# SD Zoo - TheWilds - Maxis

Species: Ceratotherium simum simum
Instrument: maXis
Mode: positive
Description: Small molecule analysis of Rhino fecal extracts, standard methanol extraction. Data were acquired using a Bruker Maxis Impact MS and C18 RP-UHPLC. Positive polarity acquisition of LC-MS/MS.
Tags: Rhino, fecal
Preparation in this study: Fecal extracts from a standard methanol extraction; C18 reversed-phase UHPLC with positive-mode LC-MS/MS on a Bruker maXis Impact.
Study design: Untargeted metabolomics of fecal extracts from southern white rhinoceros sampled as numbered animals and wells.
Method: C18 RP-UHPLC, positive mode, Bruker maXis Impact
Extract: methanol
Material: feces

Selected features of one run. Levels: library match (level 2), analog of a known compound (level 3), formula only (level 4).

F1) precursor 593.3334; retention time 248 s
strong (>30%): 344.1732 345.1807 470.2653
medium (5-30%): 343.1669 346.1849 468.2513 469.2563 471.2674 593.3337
Ion C33H45N4O6+, likely [M+H]+ of C33H44N4O6; structure open. Class: Tetrapyrroles and derivatives. Estimated probability 0.99.
Candidates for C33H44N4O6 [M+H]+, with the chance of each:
  Urobilinogen, CCC1=C(C)C(Cc2[nH]c(Cc3[nH]c(CC4NC(=O)C(C)=C4CC)c(C)c3CCC(=O)O)c(CCC(=O)O)c2C)NC1=O 49%
  CCC1=C(C)C(Cc2[nH]c(Cc3[nH]c(CC4NC(=O)C(CC)=C4C)c(C)c3CCC(=O)O)c(CCC(=O)O)c2C)NC1=O 3%
  CCC=C(C)C(Cc1[nH]c(C=C2N=C(CC3NC(=O)C(C)=C3CC)C(C)=C2CCC(=O)O)c(CCC(=O)O)c1C)NC=O 3%
  something else 45%
Peak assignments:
  343.1669 = C19H23N2O4+
  344.1732 = C19H24N2O4+•
  345.1807 = C19H25N2O4+
  469.2563 = C26H35N3O5+•
  470.2653 = C26H36N3O5+
  593.3337 = C33H45N4O6+ precursor

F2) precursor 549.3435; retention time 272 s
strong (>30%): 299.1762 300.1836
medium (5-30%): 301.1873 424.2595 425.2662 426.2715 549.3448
Unknown.

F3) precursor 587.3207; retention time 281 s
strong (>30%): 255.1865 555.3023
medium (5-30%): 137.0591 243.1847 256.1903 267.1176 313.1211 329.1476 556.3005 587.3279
Not annotated.

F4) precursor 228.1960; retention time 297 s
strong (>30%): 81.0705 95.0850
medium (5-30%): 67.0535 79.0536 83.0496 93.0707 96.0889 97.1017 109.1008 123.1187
Composition C13H26NO2+; not identified further. Estimated probability 1.00.
Peak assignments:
  67.0535 = C5H7+
  79.0536 = C6H7+
  81.0705 = C6H9+
  83.0496 = C5H7O+
  93.0707 = C7H9+
  95.0850 = C7H11+
  97.1017 = C7H13+
  109.1008 = C8H13+

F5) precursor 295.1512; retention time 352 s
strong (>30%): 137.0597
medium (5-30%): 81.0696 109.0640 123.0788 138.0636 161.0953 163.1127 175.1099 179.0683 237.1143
Unassigned.

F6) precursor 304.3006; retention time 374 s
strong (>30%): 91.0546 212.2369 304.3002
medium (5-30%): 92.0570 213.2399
[M]+ of C21H38N: Benzododecinium, CCCCCCCCCCCC[N+](C)(C)Cc1ccccc1, or an isomer much like it. Class: Benzene and substituted derivatives. Estimated probability 0.95.
Candidates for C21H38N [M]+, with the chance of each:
  Benzododecinium, CCCCCCCCCCCC[N+](C)(C)Cc1ccccc1 95%
  something else 5%
Peak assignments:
  91.0546 = C7H7+
  212.2369 = C14H30N+
  304.3002 = C21H38N+ precursor

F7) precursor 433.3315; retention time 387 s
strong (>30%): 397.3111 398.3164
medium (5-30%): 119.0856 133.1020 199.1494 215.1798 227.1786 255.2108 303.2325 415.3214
Putatively trihydroxycholestanoic acid (C27H46O5, [M+H-H2O]+): CC(CCCC(C)C1CCC2C3C(O)CC4CC(O)CCC4(C)C3CC(O)C12C)C(=O)O. Belongs to Lipids and lipid-like molecules > Steroids and steroid derivatives.
Peak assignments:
  119.0856 = C9H11+
  133.1020 = C10H13+
  199.1494 = C15H19+
  215.1798 = C16H23+
  255.2108 = C19H27+
  303.2325 = C20H31O2+
  397.3111 = C27H41O2+
  415.3214 = C27H43O3+

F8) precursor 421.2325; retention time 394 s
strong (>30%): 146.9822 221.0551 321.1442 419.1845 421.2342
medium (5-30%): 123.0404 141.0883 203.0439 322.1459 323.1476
Ion C18H39NaO7P+, likely [M+Na]+ of C18H39O7P; structure open. Class: Organic phosphoric acids and derivatives. Estimated probability 0.95.
Candidates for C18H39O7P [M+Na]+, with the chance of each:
  Tri(butoxyethyl)phosphate, CCCCOCCOP(=O)(OCCOCCCC)OCCOCCCC 16%
  something else 84%
Peak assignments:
  141.0883 = C6H14NaO2+
  146.9822 = C2H5NaO4P+
  203.0439 = C6H13NaO4P+
  221.0551 = C6H15NaO5P+
  321.1442 = C12H27NaO6P+
  421.2342 = C18H39NaO7P+ precursor

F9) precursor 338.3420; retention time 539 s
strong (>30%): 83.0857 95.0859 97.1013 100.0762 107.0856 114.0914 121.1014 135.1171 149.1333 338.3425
Composition C22H44NO+; not identified further. Class: Fatty Acyls. Estimated probability 1.00.
Peak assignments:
  83.0857 = C6H11+
  95.0859 = C7H11+
  97.1013 = C7H13+
  100.0762 = C5H10NO+
  107.0856 = C8H11+
  114.0914 = C6H12NO+
  121.1014 = C9H13+
  135.1171 = C10H15+
  149.1333 = C11H17+
  338.3425 = C22H44NO+ precursor

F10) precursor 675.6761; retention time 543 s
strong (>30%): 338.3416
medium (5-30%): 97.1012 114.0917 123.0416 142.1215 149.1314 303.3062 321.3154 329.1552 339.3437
Composition C44H87N2O2+; not identified further. Class: Fatty Acyls. Estimated probability 0.99.
Peak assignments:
  97.1012 = C7H13+
  114.0917 = C6H12NO+
  303.3062 = C22H39+
  321.3154 = C22H41O+
  338.3416 = C22H44NO+

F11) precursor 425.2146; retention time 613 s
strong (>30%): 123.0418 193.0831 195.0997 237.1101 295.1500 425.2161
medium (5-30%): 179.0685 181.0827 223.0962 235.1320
Ion C20H34NaO8+, likely [M+Na]+ of C20H34O8; structure open. Estimated probability 0.90.
Peak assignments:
  179.0685 = C8H12NaO3+
  193.0831 = C9H14NaO3+
  195.0997 = C9H16NaO3+
  223.0962 = C12H15O4+
  237.1101 = C11H18NaO4+
  425.2161 = C20H34NaO8+ precursor

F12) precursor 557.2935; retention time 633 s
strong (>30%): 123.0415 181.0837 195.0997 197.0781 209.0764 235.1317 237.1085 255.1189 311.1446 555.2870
Unassigned.

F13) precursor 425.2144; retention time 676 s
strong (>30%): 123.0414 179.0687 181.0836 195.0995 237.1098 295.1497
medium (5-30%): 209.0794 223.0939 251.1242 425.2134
Ion C20H34NaO8+, likely [M+Na]+ of C20H34O8; structure open. Estimated probability 0.90.
Peak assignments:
  179.0687 = C8H12NaO3+
  181.0836 = C8H14NaO3+
  195.0995 = C9H16NaO3+
  209.0794 = C9H14NaO4+
  223.0939 = C10H16NaO4+
  237.1098 = C11H18NaO4+
  425.2134 = C20H34NaO8+ precursor
